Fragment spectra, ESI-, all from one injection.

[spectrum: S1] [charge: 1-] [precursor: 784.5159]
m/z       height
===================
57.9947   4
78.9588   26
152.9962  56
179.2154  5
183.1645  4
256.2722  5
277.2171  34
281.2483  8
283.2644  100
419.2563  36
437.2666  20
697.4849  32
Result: [M-H]- of PS 18:0_18:3, C42H76NO10P (rule-based lipid annotation). Chain lengths come from the fragments; sn-positions and double-bond positions are open.
Peak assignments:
- 437.2666 C21H42O7P-
- 419.2563 C21H40O6P-
- 283.2644 C18H35O2-
- 281.2483 C18H33O2-
- 277.2171 C18H29O2-
- 152.9962 C3H6O5P-
- 78.9588 O3P-

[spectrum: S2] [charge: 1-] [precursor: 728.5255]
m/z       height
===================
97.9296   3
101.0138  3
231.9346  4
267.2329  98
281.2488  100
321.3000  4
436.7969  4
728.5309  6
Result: C40H75NO8P-; most likely C40H76NO8P as [M-H]-. No structure assigned. Class: Glycerophospholipids. (p = 0.95).
Peak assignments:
- 728.5309 C40H75NO8P- precursor
- 281.2488 C18H33O2-
- 267.2329 C17H31O2-

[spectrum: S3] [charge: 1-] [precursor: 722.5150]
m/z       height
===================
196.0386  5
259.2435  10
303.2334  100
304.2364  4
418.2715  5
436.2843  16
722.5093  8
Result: C41H73NO7P-; most likely C41H74NO7P as [M-H]-. No structure assigned. Class: Glycerophospholipids. (p = 1.00).
Peak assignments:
- 722.5093 C41H73NO7P- precursor
- 436.2843 C21H43NO6P-
- 418.2715 C21H41NO5P-
- 303.2334 C20H31O2-
- 259.2435 C19H31-
- 196.0386 C5H11NO5P-

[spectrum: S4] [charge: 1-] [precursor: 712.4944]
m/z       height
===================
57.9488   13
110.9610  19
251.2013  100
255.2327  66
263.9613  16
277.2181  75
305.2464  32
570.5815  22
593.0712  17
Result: C39H71NO8P-; most likely C39H72NO8P as [M-H]-. No structure assigned. Class: Glycerophospholipids. (p = 0.96).
Peak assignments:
- 277.2181 C18H29O2-
- 255.2327 C16H31O2-
- 251.2013 C16H27O2-

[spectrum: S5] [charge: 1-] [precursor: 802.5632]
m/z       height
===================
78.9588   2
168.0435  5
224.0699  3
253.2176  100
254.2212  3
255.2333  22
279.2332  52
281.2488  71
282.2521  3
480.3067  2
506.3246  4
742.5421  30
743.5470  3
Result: PC 16:1_18:1, C42H80NO8P, [M+HCOO]-; phosphatidylcholine by its class-specific fragments.
Peak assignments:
- 742.5421 C41H77NO8P- (loss of C2H4O2)
- 281.2488 C18H33O2-
- 279.2332 C18H31O2-
- 255.2333 C16H31O2-
- 253.2176 C16H29O2-
- 168.0435 C4H11NO4P-

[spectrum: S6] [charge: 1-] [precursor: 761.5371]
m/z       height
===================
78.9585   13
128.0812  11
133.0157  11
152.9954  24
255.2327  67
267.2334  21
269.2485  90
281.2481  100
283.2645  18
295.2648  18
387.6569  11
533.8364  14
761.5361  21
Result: [M-H]- of PG 17:0_18:1, C41H79O10P (rule-based lipid annotation). Chain lengths come from the fragments; sn-positions and double-bond positions are open.
Peak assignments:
- 761.5361 C41H78O10P- precursor
- 295.2648 C19H35O2-
- 283.2645 C18H35O2-
- 281.2481 C18H33O2-
- 269.2485 C17H33O2-
- 267.2334 C17H31O2-
- 255.2327 C16H31O2-
- 152.9954 C3H6O5P-
- 78.9585 O3P-

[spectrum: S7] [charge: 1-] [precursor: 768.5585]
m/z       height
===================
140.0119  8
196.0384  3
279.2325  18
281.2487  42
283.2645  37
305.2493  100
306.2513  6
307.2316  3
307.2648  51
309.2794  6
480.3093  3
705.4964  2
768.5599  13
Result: Fragments are those of a phosphatidylethanolamine. Mass fits PE 38:3, C43H80NO8P, as [M-H]-. Only the total of carbons and double bonds is known.
Peak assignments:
- 768.5599 C43H79NO8P- precursor
- 309.2794 C20H37O2-
- 307.2648 C20H35O2-
- 305.2493 C20H33O2-
- 283.2645 C18H35O2-
- 281.2487 C18H33O2-
- 279.2325 C18H31O2-
- 140.0119 C2H7NO4P-

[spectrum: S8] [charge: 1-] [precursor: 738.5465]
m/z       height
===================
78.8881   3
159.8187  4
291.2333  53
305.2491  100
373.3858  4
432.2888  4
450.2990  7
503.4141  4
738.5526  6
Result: C42H77NO7P-; most likely C42H78NO7P as [M-H]-. No structure assigned. Class: Glycerophospholipids. (p = 0.98).
Peak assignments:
- 738.5526 C42H77NO7P- precursor
- 450.2990 C22H45NO6P-
- 432.2888 C22H43NO5P-
- 305.2491 C20H33O2-
- 291.2333 C19H31O2-

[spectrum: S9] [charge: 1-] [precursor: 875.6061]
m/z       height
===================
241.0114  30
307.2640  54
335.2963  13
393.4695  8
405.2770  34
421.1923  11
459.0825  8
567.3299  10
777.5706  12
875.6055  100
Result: C47H88O12P-; most likely C47H89O12P as [M-H]-. No structure assigned. Class: Glycerophospholipids. (p = 0.95).
Peak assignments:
- 875.6055 C47H88O12P- precursor
- 567.3299 C27H52O10P-
- 405.2770 C21H42O5P-
- 335.2963 C22H39O2-
- 307.2640 C20H35O2-
- 241.0114 C6H10O8P-

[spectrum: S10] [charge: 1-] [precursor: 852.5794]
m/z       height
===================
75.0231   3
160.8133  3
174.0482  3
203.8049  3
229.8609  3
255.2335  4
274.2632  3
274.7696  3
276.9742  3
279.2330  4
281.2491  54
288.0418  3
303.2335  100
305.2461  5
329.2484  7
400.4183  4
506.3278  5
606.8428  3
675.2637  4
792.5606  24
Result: [M+HCOO]- of PC 18:1_20:4, C46H82NO8P (rule-based lipid annotation).
Peak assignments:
- 329.2484 C22H33O2-
- 303.2335 C20H31O2-
- 281.2491 C18H33O2-
- 255.2335 C16H31O2-

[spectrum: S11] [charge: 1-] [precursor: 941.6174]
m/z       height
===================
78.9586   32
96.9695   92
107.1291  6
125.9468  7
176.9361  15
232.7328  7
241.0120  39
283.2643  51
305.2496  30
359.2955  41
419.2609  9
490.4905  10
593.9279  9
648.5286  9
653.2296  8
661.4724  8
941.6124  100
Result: Fragments are those of a phosphatidylinositol. Mass fits PI 18:0_24:4, C51H91O13P, as [M-H]-.
Peak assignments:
- 941.6124 C51H90O13P- precursor
- 419.2609 C28H35O3-
- 359.2955 C24H39O2-
- 305.2496 C20H33O2-
- 283.2643 C18H35O2-
- 241.0120 C6H10O8P-
- 96.9695 H2O4P-
- 78.9586 O3P-

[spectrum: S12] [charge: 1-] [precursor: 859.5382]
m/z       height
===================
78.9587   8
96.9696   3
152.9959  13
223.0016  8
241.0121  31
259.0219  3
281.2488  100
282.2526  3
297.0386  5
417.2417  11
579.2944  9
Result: C45H80O13P-; most likely C45H81O13P as [M-H]-. No structure assigned. Class: Glycerophospholipids. (p = 0.96).
Peak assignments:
- 579.2944 C27H48O11P-
- 417.2417 C21H38O6P-
- 297.0386 C9H14O9P-
- 281.2488 C18H33O2-
- 241.0121 C6H10O8P-
- 223.0016 C6H8O7P-
- 152.9959 C3H6O5P-
- 78.9587 O3P-

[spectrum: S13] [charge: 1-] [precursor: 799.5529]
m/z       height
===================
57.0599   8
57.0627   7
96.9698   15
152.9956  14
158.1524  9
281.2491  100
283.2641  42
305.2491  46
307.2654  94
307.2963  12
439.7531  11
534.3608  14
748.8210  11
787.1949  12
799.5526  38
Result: Fragments are those of a phosphatidylglycerol (or its isomer BMP). Mass fits PG 38:3, C44H81O10P, as [M-H]-. Only the total of carbons and double bonds is known.
Peak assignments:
- 799.5526 C44H80O10P- precursor
- 307.2654 C20H35O2-
- 305.2491 C20H33O2-
- 283.2641 C18H35O2-
- 281.2491 C18H33O2-
- 152.9956 C3H6O5P-
- 96.9698 H2O4P-

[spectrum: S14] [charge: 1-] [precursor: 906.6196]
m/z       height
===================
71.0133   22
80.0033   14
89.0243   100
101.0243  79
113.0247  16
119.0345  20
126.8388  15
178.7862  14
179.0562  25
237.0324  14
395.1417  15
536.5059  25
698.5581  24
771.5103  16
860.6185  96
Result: C47H88NO15-; most likely C46H87NO13 as [M+HCOO]-. No structure assigned. Class: Sphingolipids. (p = 0.93).
Peak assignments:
- 771.5103 C38H75O15- (loss of C9H13N)
- 698.5581 C40H76NO8-
- 536.5059 C34H66NO3-
- 395.1417 C12H27O14-
- 179.0562 C6H11O6-
- 119.0345 C4H7O4-
- 113.0247 C5H5O3-
- 101.0243 C4H5O3-
- 89.0243 C3H5O3-
- 71.0133 C3H3O2-

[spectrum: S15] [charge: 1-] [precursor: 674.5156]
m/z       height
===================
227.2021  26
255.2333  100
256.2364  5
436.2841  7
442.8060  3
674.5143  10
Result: The ion is C37H73NO7P-. Class: Glycerophospholipids. (p = 0.95).
Peak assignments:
- 674.5143 C37H73NO7P- precursor
- 436.2841 C21H43NO6P-
- 255.2333 C16H31O2-
- 227.2021 C14H27O2-

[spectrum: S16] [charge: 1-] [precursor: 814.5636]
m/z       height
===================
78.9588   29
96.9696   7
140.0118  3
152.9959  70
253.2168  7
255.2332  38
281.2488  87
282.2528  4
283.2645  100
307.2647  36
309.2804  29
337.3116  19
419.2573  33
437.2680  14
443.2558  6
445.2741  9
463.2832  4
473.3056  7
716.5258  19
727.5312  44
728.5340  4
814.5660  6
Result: Lipid: PS 38:2 (C44H82NO10P, [M-H]-).
Peak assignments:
- 814.5660 C44H81NO10P- precursor
- 716.5258 C39H75NO8P- (loss of C5H6O2)
- 473.3056 C25H46O6P-
- 443.2558 C23H40O6P-
- 437.2680 C21H42O7P-
- 419.2573 C21H40O6P-
- 337.3116 C22H41O2-
- 309.2804 C20H37O2-
- 307.2647 C20H35O2-
- 283.2645 C18H35O2-
- 281.2488 C18H33O2-
- 255.2332 C16H31O2-
- 253.2168 C16H29O2-
- 152.9959 C3H6O5P-
- 96.9696 H2O4P-
- 78.9588 O3P-

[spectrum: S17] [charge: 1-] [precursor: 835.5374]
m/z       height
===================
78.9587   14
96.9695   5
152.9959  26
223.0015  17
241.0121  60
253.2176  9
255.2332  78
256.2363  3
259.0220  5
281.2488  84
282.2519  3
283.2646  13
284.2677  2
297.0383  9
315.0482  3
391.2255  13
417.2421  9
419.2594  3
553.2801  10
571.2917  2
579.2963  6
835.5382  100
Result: Level 3: PI 16:0_18:1 | C43H81O13P | [M-H]-. Chain lengths come from the fragments; sn-positions and double-bond positions are open.
Peak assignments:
- 835.5382 C43H80O13P- precursor
- 579.2963 C27H48O11P-
- 553.2801 C25H46O11P-
- 417.2421 C21H38O6P-
- 391.2255 C19H36O6P-
- 297.0383 C9H14O9P-
- 283.2646 C18H35O2-
- 281.2488 C18H33O2-
- 259.0220 C6H12O9P-
- 255.2332 C16H31O2-
- 253.2176 C16H29O2-
- 241.0121 C6H10O8P-
- 223.0015 C6H8O7P-
- 152.9959 C3H6O5P-
- 96.9695 H2O4P-
- 78.9587 O3P-

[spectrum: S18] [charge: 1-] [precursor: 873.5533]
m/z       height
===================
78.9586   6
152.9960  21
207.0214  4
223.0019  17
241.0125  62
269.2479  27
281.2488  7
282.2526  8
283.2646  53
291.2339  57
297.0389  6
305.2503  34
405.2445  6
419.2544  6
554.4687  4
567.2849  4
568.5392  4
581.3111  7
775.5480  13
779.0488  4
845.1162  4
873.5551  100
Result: [M-H]- of PI 37:3, C46H83O13P (rule-based lipid annotation). Only the total of carbons and double bonds is known.
Peak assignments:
- 873.5551 C46H82O13P- precursor
- 775.5480 C42H80O10P- (loss of C4H2O3)
- 581.3111 C27H50O11P-
- 405.2445 C27H33O3-
- 297.0389 C9H14O9P-
- 291.2339 C19H31O2-
- 283.2646 C18H35O2-
- 281.2488 C18H33O2-
- 269.2479 C17H33O2-
- 241.0125 C6H10O8P-
- 223.0019 C6H8O7P-
- 207.0214 C10H8O3P-
- 152.9960 C3H6O5P-
- 78.9586 O3P-

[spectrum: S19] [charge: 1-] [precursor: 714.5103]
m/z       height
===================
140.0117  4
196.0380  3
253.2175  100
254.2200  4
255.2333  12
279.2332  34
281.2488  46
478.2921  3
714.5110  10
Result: PE 16:1_18:1, C39H74NO8P, [M-H]-; phosphatidylethanolamine by its class-specific fragments. Chain lengths come from the fragments; sn-positions and double-bond positions are open.
Peak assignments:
- 714.5110 C39H73NO8P- precursor
- 281.2488 C18H33O2-
- 279.2332 C18H31O2-
- 255.2333 C16H31O2-
- 253.2175 C16H29O2-
- 140.0117 C2H7NO4P-

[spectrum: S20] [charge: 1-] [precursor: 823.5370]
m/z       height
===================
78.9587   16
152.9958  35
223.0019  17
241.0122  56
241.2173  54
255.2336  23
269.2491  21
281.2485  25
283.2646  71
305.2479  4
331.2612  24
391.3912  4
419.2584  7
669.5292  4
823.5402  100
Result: Fragments are those of a phosphatidylinositol. Mass fits PI 33:0, C42H81O13P, as [M-H]-. Only the total of carbons and double bonds is known.
Peak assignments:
- 823.5402 C42H80O13P- precursor
- 669.5292 C39H73O8- (loss of C3H7O5P)
- 305.2479 C20H33O2-
- 283.2646 C18H35O2-
- 281.2485 C18H33O2-
- 269.2491 C17H33O2-
- 255.2336 C16H31O2-
- 241.2173 C15H29O2-
- 241.0122 C6H10O8P-
- 223.0019 C6H8O7P-
- 152.9958 C3H6O5P-
- 78.9587 O3P-

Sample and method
Organism or sample type: Homo sapiens
Acquired on: Thermo Q Exactive Orbitrap
Run details: strain: LNCaP AI; material: LNCaP AI cells; method: negative polarity, reversed-phase C18; extract: butanol-methanol (1:1); chromatography: Reversed phase; Acquity CSH C18 (100 x 2.1mm, 1.7um)
Project: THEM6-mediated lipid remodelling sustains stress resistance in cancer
